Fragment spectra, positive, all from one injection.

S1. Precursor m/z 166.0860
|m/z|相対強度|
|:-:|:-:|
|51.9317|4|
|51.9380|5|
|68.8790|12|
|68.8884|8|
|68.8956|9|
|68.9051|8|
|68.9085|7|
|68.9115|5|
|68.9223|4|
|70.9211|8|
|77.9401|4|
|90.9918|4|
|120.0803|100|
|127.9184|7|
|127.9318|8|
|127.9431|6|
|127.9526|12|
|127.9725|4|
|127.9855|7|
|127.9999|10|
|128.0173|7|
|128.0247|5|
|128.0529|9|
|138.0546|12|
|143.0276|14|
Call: C9H12NO2+; most likely C9H11NO2 as [M+H]+. No structure assigned. Observed at 4.4 min.
Assigned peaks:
- 120.0803: C8H10N+ (CH2O2 lost)
- 138.0546: C7H8NO2+ (C2H4 lost)

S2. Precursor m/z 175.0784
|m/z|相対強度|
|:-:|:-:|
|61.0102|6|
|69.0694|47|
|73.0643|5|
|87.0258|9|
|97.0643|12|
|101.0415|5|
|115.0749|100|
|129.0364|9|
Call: Ion formula C8H15O2S+; adduct and structure open. Observed at 4.6 min.
Assigned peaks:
- 61.0102: C2H5S+ (C6H10O2 lost)
- 69.0694: C5H9+ (C3H6O2S lost)
- 73.0643: C4H9O+ (C4H6OS lost)
- 87.0258: C4H7S+ (C4H8O2 lost)
- 97.0643: C6H9O+ (C2H6OS lost)
- 101.0415: C5H9S+ (C3H6O2 lost)
- 115.0749: C6H11O2+ (C2H4S lost)
- 129.0364: C6H9OS+ (C2H6O lost)

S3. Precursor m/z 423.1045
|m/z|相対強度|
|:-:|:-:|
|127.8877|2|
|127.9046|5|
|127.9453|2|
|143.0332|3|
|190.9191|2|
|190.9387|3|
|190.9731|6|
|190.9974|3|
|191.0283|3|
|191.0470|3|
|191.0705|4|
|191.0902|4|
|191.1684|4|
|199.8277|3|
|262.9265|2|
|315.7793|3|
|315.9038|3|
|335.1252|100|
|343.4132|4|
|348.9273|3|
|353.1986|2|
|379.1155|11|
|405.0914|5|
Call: Ion formula C21H20NaO8+; adduct and structure open. Observed at 4.7 min.
Assigned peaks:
- 191.0705: C11H11O3+
- 335.1252: C19H20NaO4+ (C2O4 lost)
- 379.1155: C20H20NaO6+ (CO2 lost)

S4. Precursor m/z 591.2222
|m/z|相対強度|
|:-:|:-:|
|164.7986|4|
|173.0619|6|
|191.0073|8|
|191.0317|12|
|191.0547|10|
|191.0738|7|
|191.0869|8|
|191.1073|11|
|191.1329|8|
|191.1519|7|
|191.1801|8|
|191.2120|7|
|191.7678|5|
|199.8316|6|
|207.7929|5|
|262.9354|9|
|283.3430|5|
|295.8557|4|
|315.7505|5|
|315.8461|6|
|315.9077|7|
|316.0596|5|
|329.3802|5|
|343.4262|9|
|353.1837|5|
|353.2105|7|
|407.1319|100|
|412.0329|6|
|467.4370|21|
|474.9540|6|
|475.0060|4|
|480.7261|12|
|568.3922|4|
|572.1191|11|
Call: Unknown. Observed at 4.8 min.

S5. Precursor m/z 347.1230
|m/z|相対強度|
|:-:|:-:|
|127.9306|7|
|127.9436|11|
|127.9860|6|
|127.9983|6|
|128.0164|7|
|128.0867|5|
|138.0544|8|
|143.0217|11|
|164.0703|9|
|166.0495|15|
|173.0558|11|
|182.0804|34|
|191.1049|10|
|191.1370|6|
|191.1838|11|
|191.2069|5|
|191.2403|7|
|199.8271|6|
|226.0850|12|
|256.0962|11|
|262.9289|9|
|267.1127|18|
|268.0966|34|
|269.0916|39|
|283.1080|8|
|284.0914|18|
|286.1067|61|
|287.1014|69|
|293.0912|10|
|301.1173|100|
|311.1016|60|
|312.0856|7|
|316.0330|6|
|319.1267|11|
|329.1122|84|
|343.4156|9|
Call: C17H19N2O6+; most likely C17H18N2O6 as [M+H]+. No structure assigned. Observed at 5.0 min.
Assigned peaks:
- 127.9983: C4H2NO4+
- 138.0544: C7H8NO2+
- 164.0703: C9H10NO2+ (C8H9NO4 lost)
- 166.0495: C8H8NO3+ (C9H11NO3 lost)
- 173.0558: C6H9N2O4+ (C11H10O2 lost)
- 182.0804: C9H12NO3+ (C8H7NO3 lost)
- 226.0850: C14H12NO2+ (C3H7NO4 lost)
- 256.0962: C15H14NO3+ (C2H5NO3 lost)
- 267.1127: C16H15N2O2+ (CH4O4 lost)
- 268.0966: C16H14NO3+ (CH5NO3 lost)
- 269.0916: C15H13N2O3+ (C2H6O3 lost)
- 283.1080: C16H15N2O3+ (CH2O2 + H2O lost)
- 284.0914: C16H14NO4+ (CH5NO2 lost)
- 286.1067: C16H16NO4+ (CH3NO2 lost)
- 287.1014: C15H15N2O4+ (C2H4O2 lost)
- 293.0912: C17H13N2O3+ (3 H2O lost)
- 301.1173: C16H17N2O4+ (CH2O2 lost)
- 311.1016: C17H15N2O4+ (2 H2O lost)
- 312.0856: C17H14NO5+ (H2O + NH3 lost)
- 329.1122: C17H17N2O5+ (H2O lost)

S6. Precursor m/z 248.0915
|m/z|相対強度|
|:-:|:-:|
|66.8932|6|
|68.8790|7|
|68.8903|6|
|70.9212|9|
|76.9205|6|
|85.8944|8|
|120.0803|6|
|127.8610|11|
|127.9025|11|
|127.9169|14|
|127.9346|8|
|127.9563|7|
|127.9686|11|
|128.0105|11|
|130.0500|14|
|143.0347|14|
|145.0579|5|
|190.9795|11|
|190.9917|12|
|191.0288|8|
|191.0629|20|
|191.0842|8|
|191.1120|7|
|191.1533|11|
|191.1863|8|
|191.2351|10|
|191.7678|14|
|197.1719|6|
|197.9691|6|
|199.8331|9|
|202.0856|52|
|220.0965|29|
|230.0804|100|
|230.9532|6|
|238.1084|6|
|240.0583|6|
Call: Ion formula C13H14NO4+; adduct and structure open. Observed at 5.8 min.
Assigned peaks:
- 120.0803: C8H10N+ (C5H4O4 lost)
- 128.0105: C5H4O4+•
- 130.0500: C5H8NO3+ (C8H6O lost)
- 202.0856: C12H12NO2+ (CH2O2 lost)
- 220.0965: C12H14NO3+ (CO lost)
- 230.0804: C13H12NO3+ (H2O lost)

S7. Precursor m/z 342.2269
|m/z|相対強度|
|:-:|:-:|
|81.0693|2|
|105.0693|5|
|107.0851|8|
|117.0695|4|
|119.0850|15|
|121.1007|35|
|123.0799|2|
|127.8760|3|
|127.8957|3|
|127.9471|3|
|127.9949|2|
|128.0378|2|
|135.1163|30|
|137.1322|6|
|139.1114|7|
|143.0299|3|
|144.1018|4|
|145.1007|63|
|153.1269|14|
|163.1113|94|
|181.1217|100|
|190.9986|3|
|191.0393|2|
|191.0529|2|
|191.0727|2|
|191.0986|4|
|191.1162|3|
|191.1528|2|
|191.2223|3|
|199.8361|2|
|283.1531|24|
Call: Ion formula C18H32NO5+; adduct and structure open. Observed at 6.1 min.
Assigned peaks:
- 105.0693: C8H9+
- 107.0851: C8H11+
- 117.0695: C9H9+
- 119.0850: C9H11+
- 121.1007: C9H13+
- 135.1163: C10H15+
- 137.1322: C10H17+
- 139.1114: C9H15O+
- 144.1018: C7H14NO2+ (C11H18O3 lost)
- 145.1007: C11H13+ (C7H19NO5 lost)
- 153.1269: C10H17O+ (C8H15NO4 lost)
- 163.1113: C11H15O+ (C7H17NO4 lost)
- 181.1217: C11H17O2+ (C7H15NO3 lost)
- 283.1531: C15H23O5+ (C3H9N lost)

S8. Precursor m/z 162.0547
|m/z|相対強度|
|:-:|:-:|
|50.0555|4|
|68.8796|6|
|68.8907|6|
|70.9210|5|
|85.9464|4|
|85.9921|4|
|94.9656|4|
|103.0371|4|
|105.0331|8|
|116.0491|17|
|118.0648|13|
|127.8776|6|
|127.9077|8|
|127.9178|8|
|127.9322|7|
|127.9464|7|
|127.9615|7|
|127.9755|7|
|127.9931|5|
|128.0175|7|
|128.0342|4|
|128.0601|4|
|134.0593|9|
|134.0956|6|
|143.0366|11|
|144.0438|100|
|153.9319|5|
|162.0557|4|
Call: C9H8NO2+; most likely C9H7NO2 as [M+H]+. No structure assigned. Observed at 6.2 min.
Structure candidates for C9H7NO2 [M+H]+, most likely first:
- 2,8-Quinolinediol, O=c1ccc2cccc(O)c2[nH]1 0.07
- 3H-indole-7-carboxylic acid, O=C(O)c1cccc2c1N=CC2 0.03
- Quinoline-4,8-diol, Oc1ccnc2c(O)cccc12 0.03
- other 0.87
Assigned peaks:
- 105.0331: C7H5O+ (C2H3NO lost)
- 116.0491: C8H6N+ (CH2O2 lost)
- 118.0648: C8H8N+ (CO2 lost)
- 134.0593: C8H8NO+ (CO lost)
- 144.0438: C9H6NO+ (H2O lost)
- 162.0557: precursor

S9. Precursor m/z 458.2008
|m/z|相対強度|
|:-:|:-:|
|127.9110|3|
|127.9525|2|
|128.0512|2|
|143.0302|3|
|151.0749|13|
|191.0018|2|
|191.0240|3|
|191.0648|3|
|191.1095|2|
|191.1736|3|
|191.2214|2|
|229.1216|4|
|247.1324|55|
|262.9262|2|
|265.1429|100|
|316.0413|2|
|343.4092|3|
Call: C21H32NO10+; most likely C21H28O10 as [M+NH4]+. No structure assigned. Likely class: Organooxygen compounds. Observed at 6.7 min.
Structure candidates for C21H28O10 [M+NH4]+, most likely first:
- gamma-CEHC glucuronide, Cc1c(OC2OC(C(=O)O)C(O)C(O)C2O)cc2c(c1C)OC(C)(CCC(=O)O)CC2 0.19
- other 0.81
Assigned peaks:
- 151.0749: C9H11O2+
- 247.1324: C15H19O3+
- 265.1429: C15H21O4+ (C6H11NO6 lost)

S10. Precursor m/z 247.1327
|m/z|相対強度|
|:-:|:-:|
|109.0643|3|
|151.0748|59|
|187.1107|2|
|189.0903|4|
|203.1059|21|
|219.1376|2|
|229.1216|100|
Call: Ion formula C15H19O3+; adduct and structure open. Likely class: Benzopyrans. May be an in-source fragment. May be an in-source fragment of S9. Observed at 6.7 min.
Assigned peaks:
- 151.0748: C9H11O2+ (C6H8O lost)
- 203.1059: C13H15O2+ (C2H4O lost)
- 229.1216: C15H17O2+ (H2O lost)

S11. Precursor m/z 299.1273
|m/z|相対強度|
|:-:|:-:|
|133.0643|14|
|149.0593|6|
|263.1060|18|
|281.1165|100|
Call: Ion formula C18H19O4+; adduct and structure open. Observed at 6.8 min.
Assigned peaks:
- 133.0643: C9H9O+ (C9H10O3 lost)
- 149.0593: C9H9O2+ (C9H10O2 lost)
- 263.1060: C18H15O2+ (2 H2O lost)
- 281.1165: C18H17O3+ (H2O lost)

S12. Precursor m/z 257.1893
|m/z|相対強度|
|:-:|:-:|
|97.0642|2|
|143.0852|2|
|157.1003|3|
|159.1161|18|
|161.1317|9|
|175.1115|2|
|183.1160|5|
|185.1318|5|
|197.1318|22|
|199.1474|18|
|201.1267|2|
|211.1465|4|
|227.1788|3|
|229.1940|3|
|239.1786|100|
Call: Ion formula C18H25O+; adduct and structure open. Observed at 6.9 min.
Assigned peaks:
- 159.1161: C12H15+ (C6H10O lost)
- 161.1317: C12H17+ (C6H8O lost)
- 183.1160: C14H15+ (C4H10O lost)
- 185.1318: C14H17+ (C4H8O lost)
- 197.1318: C15H17+ (C3H8O lost)
- 199.1474: C15H19+ (C3H6O lost)
- 239.1786: C18H23+ (H2O lost)

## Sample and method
Organism: Homo sapiens
Instrument: LTQ Orbitrap
Time: 0 min
Treatment: blueberry (Vaccinium corymbosum) supplement
Method: positive ionization, DDA, LTQ Orbitrap
Material: urine
Study: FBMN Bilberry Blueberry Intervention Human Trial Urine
